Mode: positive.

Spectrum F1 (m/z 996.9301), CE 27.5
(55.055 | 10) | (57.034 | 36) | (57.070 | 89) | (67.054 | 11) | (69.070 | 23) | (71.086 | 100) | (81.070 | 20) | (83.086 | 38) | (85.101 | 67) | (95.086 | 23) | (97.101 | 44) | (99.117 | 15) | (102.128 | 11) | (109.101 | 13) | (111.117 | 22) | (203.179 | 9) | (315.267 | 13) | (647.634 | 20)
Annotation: The ion is C65H122NO5+. Another ion of the same compound would help confirm this. It comes off at 1551 s.

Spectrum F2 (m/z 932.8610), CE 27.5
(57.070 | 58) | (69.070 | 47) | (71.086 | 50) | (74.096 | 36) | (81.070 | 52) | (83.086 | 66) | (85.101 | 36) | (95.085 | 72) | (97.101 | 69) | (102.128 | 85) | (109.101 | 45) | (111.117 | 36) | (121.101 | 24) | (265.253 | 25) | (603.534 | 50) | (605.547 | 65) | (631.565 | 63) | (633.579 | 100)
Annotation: Assigned ions: 633.579 C41H77O4+, 631.565 C41H75O4+, 605.547 C39H73O4+, 97.101 C7H13+, 95.085 C7H11+, 83.086 C6H11+. The ion is C59H114NO6+. Likely class: Glycerolipids. It comes off at 1552 s.

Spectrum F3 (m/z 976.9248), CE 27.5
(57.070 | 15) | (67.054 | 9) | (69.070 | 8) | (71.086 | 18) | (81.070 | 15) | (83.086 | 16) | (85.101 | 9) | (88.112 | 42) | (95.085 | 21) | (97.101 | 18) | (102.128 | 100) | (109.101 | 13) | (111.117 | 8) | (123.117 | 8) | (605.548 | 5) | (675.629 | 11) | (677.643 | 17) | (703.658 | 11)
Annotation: Main product ions: 677.643 C44H85O4+, 97.101 C7H13+, 95.085 C7H11+, 71.086 C5H11+. The ion is C62H122NO6+. Likely class: Glycerolipids. It comes off at 1553 s.

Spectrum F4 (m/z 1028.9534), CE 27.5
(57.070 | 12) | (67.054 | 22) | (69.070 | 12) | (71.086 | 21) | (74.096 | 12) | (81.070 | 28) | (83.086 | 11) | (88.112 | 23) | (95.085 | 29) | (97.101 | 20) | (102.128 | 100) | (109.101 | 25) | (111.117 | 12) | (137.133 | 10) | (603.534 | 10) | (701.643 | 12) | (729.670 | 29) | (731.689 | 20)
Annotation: Main product ions: 95.085 C7H11+, 81.070 C6H9+. The ion is C66H126NO6+. Likely class: Glycerolipids. It comes off at 1554 s.

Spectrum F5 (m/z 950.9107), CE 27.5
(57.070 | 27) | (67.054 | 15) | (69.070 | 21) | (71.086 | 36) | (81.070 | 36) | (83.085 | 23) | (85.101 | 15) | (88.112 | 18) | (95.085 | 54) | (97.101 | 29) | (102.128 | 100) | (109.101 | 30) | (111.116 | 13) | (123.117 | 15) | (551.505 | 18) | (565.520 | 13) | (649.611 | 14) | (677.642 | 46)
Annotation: Fragments: 677.642 C44H85O4+, 95.085 C7H11+. The ion is C60H120NO6+. Likely class: Glycerolipids. It comes off at 1555 s.

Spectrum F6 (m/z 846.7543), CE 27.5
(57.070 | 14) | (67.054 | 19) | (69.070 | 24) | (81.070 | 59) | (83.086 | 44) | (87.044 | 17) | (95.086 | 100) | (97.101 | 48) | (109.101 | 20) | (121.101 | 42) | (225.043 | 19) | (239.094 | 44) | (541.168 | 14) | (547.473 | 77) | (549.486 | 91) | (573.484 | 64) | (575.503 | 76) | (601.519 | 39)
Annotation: Fragments: 549.486 C35H65O4+, 95.086 C7H11+. Tentative composition C53H100NO6+. It comes off at 1558 s.

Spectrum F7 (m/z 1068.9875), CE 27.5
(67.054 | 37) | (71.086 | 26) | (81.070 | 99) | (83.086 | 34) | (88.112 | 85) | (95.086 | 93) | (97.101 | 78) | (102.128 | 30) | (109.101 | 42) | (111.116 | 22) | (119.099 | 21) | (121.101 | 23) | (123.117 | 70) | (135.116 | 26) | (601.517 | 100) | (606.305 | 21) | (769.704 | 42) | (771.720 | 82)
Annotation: Peaks explained: 771.720 C51H95O4+, 601.517 C39H69O4+, 123.117 C9H15+, 97.101 C7H13+, 95.086 C7H11+, 81.070 C6H9+. The ion is C69H130NO6+. Likely class: Glycerolipids. It comes off at 1562 s.

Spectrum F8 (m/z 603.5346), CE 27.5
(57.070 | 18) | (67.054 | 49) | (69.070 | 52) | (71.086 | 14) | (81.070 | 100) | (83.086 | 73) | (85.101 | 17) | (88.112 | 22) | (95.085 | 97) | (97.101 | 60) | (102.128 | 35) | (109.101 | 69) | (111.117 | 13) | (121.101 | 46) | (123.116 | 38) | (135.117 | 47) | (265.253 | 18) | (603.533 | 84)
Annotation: Assigned ions: 109.101 C8H13+, 95.085 C7H11+, 83.086 C6H11+, 81.070 C6H9+. Likely formula C39H72O5 ([M+H-H2O]+, ion C39H71O4+). It comes off at 1563 s.

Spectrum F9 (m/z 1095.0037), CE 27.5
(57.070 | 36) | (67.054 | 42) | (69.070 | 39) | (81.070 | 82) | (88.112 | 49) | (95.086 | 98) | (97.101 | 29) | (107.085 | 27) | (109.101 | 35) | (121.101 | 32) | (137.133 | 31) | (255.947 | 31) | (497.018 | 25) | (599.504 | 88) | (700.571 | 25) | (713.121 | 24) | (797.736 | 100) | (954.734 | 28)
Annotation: Peaks explained: 797.736 C53H97O4+, 95.086 C7H11+. The ion is C71H132NO6+. Likely class: Glycerolipids. It comes off at 1566 s.

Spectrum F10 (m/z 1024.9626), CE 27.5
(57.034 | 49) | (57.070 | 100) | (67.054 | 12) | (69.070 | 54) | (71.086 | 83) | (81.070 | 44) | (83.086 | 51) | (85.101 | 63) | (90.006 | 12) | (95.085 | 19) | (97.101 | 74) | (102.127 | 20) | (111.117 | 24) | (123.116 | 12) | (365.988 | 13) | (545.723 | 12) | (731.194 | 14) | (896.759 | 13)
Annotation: The ion is C67H126NO5+. Another ion of the same compound would help confirm this. It comes off at 1567 s.

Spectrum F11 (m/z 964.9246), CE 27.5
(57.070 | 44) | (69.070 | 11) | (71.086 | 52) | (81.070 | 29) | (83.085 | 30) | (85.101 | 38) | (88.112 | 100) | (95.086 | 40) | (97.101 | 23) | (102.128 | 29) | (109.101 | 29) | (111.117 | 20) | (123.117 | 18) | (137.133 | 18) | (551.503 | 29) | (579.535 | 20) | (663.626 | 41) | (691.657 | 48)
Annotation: The ion is C61H122NO6+. Likely class: Glycerolipids. It comes off at 1568 s.

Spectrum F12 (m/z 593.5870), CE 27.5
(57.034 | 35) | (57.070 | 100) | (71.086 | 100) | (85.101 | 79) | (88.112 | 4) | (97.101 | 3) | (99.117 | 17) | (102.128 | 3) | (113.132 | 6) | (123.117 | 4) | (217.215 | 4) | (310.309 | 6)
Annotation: Fragment formulas: 113.132 C8H17+, 99.117 C7H15+, 85.101 C6H13+, 71.086 C5H11+, 57.070 C4H9+, 57.034 C3H5O+. Best formula C39H76O3 as [M+H]+; not identified further. It comes off at 1569 s.

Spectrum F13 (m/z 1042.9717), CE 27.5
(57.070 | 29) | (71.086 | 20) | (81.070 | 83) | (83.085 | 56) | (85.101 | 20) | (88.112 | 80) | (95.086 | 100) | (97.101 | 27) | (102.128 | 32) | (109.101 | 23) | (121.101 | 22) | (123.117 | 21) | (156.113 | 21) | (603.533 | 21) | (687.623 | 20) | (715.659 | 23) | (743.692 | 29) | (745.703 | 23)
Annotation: Fragments: 95.086 C7H11+, 83.085 C6H11+, 81.070 C6H9+, 57.070 C4H9+. The ion is C67H128NO6+. Likely class: Glycerolipids. It comes off at 1570 s.

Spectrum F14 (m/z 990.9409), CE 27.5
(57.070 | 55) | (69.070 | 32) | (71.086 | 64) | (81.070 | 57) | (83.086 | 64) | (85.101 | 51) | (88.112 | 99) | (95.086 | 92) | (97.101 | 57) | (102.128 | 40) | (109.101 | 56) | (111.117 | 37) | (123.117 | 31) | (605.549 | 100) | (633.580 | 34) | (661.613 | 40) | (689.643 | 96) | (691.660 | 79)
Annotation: Main product ions: 689.643 C45H85O4+, 605.549 C39H73O4+. The ion is C63H124NO6+. Likely class: Glycerolipids. It comes off at 1571 s.

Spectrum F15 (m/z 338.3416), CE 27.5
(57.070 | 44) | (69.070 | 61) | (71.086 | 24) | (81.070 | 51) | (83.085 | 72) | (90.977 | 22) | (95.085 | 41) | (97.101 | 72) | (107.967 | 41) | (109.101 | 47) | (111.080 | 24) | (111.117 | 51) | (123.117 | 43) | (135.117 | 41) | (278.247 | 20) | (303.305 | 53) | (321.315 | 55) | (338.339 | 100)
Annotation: Fragment formulas: 321.315 C22H41O+, 303.305 C22H39+, 97.101 C7H13+, 83.085 C6H11+, 81.070 C6H9+, 69.070 C5H9+. Level 3: C22H43NO | [M+H]+ | FA 22:1 amide or isomer. The chain is known only by its carbons and double bonds. It comes off at 1572 s.

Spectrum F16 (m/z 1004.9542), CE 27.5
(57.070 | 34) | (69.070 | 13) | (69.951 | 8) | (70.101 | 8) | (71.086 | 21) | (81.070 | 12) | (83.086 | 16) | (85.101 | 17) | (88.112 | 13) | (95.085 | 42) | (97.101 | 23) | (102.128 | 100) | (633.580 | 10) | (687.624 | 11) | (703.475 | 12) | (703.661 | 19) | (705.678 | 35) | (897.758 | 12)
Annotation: Peaks explained: 705.678 C46H89O4+, 95.085 C7H11+, 57.070 C4H9+. The ion is C64H126NO6+. Likely class: Glycerolipids. It comes off at 1577 s.

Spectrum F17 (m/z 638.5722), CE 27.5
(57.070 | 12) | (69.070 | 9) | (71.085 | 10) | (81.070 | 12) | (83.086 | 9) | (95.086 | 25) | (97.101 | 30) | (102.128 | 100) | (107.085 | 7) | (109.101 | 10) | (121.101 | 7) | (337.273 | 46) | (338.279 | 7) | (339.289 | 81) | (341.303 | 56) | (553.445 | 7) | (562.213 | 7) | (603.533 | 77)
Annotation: Assigned ions: 603.533 C39H71O4+, 341.303 C21H41O3+, 339.289 C21H39O3+, 337.273 C21H37O3+, 97.101 C7H13+, 95.086 C7H11+. The ion is C39H76NO5+. It comes off at 1578 s.

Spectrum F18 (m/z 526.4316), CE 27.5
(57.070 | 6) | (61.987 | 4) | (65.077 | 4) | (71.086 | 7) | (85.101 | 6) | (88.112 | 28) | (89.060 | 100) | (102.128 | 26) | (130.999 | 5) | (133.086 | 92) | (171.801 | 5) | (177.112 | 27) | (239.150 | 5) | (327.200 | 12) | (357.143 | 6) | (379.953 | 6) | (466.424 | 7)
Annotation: Peaks explained: 327.200 C14H31O8+, 85.101 C6H13+, 71.086 C5H11+, 57.070 C4H9+. The ion is C27H60NO8+. It comes off at 1582 s.

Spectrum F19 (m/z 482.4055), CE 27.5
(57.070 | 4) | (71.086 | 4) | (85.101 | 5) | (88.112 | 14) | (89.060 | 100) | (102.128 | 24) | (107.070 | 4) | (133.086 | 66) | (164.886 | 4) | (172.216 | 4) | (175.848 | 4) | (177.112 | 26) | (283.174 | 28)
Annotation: Main product ions: 283.174 C12H27O7+, 107.070 C4H11O3+, 85.101 C6H13+. The ion is C25H56NO7+. Likely class: Organooxygen compounds. It comes off at 1582 s.

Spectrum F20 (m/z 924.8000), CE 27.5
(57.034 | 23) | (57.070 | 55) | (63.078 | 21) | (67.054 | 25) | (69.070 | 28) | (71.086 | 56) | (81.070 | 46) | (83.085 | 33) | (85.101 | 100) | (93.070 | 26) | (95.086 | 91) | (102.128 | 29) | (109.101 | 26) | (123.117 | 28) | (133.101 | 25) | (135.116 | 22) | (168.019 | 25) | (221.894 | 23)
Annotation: Fragment formulas: 95.086 C7H11+, 85.101 C6H13+. The ion is C59H106NO6+. Likely class: Glycerolipids. It comes off at 1599 s.

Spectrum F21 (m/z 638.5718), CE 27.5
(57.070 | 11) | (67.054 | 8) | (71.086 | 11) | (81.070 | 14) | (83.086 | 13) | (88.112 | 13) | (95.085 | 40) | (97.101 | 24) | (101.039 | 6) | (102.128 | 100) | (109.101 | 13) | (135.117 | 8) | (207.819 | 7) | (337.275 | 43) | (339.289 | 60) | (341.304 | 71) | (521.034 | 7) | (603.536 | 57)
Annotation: Fragment formulas: 603.536 C39H71O4+, 341.304 C21H41O3+, 339.289 C21H39O3+. The ion is C39H76NO5+. Likely class: Glycerolipids. It comes off at 1602 s.

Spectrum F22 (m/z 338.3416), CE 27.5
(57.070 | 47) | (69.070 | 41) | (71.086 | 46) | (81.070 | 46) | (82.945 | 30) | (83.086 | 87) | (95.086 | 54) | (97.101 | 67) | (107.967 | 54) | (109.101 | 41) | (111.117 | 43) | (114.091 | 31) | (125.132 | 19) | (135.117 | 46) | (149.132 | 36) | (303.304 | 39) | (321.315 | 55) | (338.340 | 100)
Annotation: Fragment formulas: 321.315 C22H41O+, 135.117 C10H15+, 97.101 C7H13+, 95.086 C7H11+, 83.086 C6H11+, 57.070 C4H9+. Lipid FA 22:1 amide (C22H43NO, [M+H]+); chains and positions are not fixed. It comes off at 1605 s.

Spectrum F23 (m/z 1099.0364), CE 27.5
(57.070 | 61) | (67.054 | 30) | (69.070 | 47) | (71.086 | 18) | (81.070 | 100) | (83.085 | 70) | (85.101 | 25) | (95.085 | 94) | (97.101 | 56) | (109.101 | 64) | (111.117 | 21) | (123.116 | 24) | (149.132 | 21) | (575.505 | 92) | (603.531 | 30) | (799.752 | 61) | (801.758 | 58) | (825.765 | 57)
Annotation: Fragments: 95.085 C7H11+, 81.070 C6H9+. The ion is C71H136NO6+. Likely class: Glycerolipids. It comes off at 1612 s.

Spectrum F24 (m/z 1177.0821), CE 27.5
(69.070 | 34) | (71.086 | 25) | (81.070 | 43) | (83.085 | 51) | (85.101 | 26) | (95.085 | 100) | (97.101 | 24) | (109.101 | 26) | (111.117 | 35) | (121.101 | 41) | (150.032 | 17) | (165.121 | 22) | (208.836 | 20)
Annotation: Assigned ions: 95.085 C7H11+, 83.085 C6H11+. Likely formula C77H138O6 ([M+NH4]+, ion C77H142NO6+). Likely class: Glycerolipids. It comes off at 1613 s.

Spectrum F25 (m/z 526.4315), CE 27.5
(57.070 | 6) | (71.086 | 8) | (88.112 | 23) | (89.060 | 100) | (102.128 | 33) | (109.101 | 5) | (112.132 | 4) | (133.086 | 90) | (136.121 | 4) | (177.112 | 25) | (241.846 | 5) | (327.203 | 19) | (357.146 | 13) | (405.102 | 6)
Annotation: Peaks explained: 71.086 C5H11+, 57.070 C4H9+. The ion is C27H60NO8+. It comes off at 1632 s.

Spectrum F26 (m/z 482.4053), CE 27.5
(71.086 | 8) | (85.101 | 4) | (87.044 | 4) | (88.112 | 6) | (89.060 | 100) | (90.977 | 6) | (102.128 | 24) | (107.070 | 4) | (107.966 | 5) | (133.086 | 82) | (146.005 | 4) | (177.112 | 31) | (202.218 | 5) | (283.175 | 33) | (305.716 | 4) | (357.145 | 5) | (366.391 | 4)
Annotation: Fragments: 283.175 C12H27O7+, 71.086 C5H11+. The ion is C25H56NO7+. Likely class: Organooxygen compounds. It comes off at 1636 s.

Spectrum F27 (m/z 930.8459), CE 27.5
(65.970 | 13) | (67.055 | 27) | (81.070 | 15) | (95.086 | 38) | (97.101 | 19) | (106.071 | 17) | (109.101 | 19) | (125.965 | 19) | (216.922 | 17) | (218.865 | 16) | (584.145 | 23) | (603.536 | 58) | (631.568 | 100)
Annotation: Main product ions: 631.568 C41H75O4+, 603.536 C39H71O4+, 95.086 C7H11+. triacylglycerol; TG 56:3; C59H108O6; [M+NH4]+. It comes off at 1645 s.

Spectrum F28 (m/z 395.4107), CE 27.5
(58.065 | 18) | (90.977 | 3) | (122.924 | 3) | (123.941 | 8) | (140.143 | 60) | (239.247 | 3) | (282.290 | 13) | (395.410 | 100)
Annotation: Assigned ions: 282.290 C17H36N3+, 239.247 C15H31N2+, 140.143 C9H18N+, 58.065 C3H8N+. Tentative: HALS: 61260-55-7 (C24H50N4, [M+H]+), CC1(C)CC(NCCCCCCNC2CC(C)(C)NC(C)(C)C2)CC(C)(C)N1, or a close isomer. It comes off at 1646 s.

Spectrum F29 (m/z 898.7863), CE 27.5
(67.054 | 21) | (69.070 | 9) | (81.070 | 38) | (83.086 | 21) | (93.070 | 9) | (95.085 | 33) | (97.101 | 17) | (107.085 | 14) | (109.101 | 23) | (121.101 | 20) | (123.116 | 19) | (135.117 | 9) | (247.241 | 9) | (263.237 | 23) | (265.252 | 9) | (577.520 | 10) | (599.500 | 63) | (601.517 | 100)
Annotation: Fragment formulas: 601.517 C39H69O4+, 599.500 C39H67O4+, 95.085 C7H11+, 81.070 C6H9+. Likely formula C57H100O6 ([M+NH4]+, ion C57H104NO6+). Likely class: Glycerolipids. It comes off at 1646 s.

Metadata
Mass spectrometer: Thermo Q Exactive Orbitrap
Run type: pooled QC
Method: positive mode
This injection: chromatography: Reversed phase; Imtakt Cadenza CD-C18 (150 x 2.1mm, 3um); material: Heart; sample source: Heart; treatment: High Fat Diet
Dataset: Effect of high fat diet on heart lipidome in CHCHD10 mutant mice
